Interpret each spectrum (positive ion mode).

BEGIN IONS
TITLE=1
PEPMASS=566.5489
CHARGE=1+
516.4885 8
328.3473 6
311.3108 7
310.3102 21 C20H40NO+
301.2989 11
300.2862 6
293.3029 7
292.3008 34
284.2931 18 C18H38NO+
283.2840 20
282.2787 22 C18H36NO+
280.3008 8
269.2240 8 C20H29+
266.2807 7
265.2690 20
264.2676 100 C18H34N+
250.2562 7
137.1317 7 C10H17+
END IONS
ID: Cer 36:1;O2, C36H71NO3, [M+H]+; ceramide by its class-specific fragments. Observed at 7.1 min.

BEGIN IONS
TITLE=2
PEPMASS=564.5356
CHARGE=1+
546.5226 4 C36H68NO2+
528.5120 4
310.3101 11 C20H40NO+
293.3026 5
292.2980 17 C20H38N+
284.2944 4
283.2841 12
282.2773 33 C18H36NO+
281.3007 5
265.2722 34
264.2680 100 C18H34N+
264.2274 6
254.2505 4
253.2717 6
252.2650 14
135.1150 5
121.0956 4
95.0851 5 C7H11+
END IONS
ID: Level 3: Cer 18:1;O2/18:1 | C36H69NO3 | [M+H]+. Observed at 7.2 min.

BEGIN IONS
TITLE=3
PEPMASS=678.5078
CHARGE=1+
678.5071 6 precursor
675.9163 6
675.7196 5
614.4124 5
607.3915 5
539.3414 6
538.5112 6
537.4894 13
278.1559 5
252.2718 5
236.1841 5 C11H26NO4+
225.2268 6
185.0767 12
184.0741 100 C12H10NO+
124.9937 5
119.0865 5
109.1001 5 C8H13+
86.0913 5
END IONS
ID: Composition C36H73NO8P+; not identified further. (p = 0.92). Observed at 7.3 min.

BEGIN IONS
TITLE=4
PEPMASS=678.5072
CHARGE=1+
676.2583 9
675.5066 7
608.3956 8
607.3802 7
537.4777 8
495.2646 16
311.3024 8
300.2848 10
266.2826 8 C18H36N+
265.2721 11
233.1823 10
211.1648 7
185.0760 7
184.0735 100 C5H15NO4P+
157.1202 7
125.0026 11
87.1013 7
86.0939 8
END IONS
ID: Level 3: PC 28:0 | C36H72NO8P | [M+H]+. Sum composition; the individual chains are not resolved. Observed at 7.3 min.

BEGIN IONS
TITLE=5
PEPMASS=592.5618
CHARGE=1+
591.0545 9
590.7399 8
590.5463 8
589.7287 10
589.5047 11
569.2839 7
422.2053 8
311.3312 11 C21H43O+
310.3138 21
293.3008 28
293.2306 8
292.2992 100 C20H38N+
280.3004 22
265.2718 23
264.2696 36
227.1992 14 C14H27O2+
147.0792 8 C10H11O+
100.0762 8 C5H10NO+
END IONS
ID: [M+H]+ of Cer 38:2;O2, C38H73NO3 (rule-based lipid annotation). Observed at 7.7 min.

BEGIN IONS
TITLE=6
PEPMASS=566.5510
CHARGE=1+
564.6235 11
549.5428 7
548.5340 7
310.3109 9
293.3022 10
292.2998 13 C20H38N+
292.2576 10
284.2925 25 C18H38NO+
283.2852 12
282.2786 34 C18H36NO+
280.2976 17 C19H38N+
266.2826 13 C18H36N+
265.2726 13
264.2675 100 C18H34N+
252.2725 9
151.1350 7
94.0672 7
82.0671 8
END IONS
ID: [M+H]+ of Cer 18:1;O2/18:0, C36H71NO3 (rule-based lipid annotation). Double-bond positions are not determined. Observed at 7.8 min.

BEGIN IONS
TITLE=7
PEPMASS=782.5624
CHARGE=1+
782.5609 20 precursor
780.5410 12
723.4896 16 C39H73NaO8P+
721.4834 6
601.5016 6
600.4995 6
599.5010 20
598.4800 5
597.4838 7
578.5134 6 C36H68NO4+
577.5201 12 C40H67NO+•
575.5029 8 C37H67O4+
184.0720 100
164.9896 8
147.9846 5
146.9811 55 C2H5NaO4P+
124.9984 6
86.0971 9 C5H12N+
END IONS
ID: Composition C42H82NNaO8P+; not identified further. (p = 0.97). Observed at 8.0 min.

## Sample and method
Organism: Mus musculus
Instrument: impact
Material: feces
Genotype: ApoE knockout
Title: ApoE-Knockout Mice Hypoxia Antibiotics
MassIVE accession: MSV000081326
